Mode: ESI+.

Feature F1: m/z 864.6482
184.0736  100 = C5H15NO4P+; 864.6448  3 = precursor
What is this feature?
C50H91NO8P+; most likely C50H90NO8P as [M+H]+. No structure assigned. Confidence 1.00.

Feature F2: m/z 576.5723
558.5624  100 = C38H72NO+ (H2O lost); 576.5712  92 = precursor; 336.3272  26 = C22H42NO+; 83.0855  7 = C6H11+; 69.0698  5 = C5H9+
Annotation?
The ion is C38H74NO2+. Confidence 0.99.

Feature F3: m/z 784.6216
184.0735  100 = C5H15NO4P+; 146.9819  4; 601.5175  3; 86.0964  3; 725.5024  2
What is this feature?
C45H87NO7P+; most likely C45H86NO7P as [M+H]+. No structure assigned. Confidence 0.93.

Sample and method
Source: Homo sapiens
MS platform: Thermo Q Exactive Orbitrap
Study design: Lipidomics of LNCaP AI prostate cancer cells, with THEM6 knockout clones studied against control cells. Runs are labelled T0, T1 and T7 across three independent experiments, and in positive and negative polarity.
This injection: material: LNCaP AI cells; extract: butanol-methanol (1:1); method: positive polarity, reversed-phase C18; strain: LNCaP AI; chromatography: Reversed phase; Acquity CSH C18 (100 x 2.1mm, 1.7um)
Project: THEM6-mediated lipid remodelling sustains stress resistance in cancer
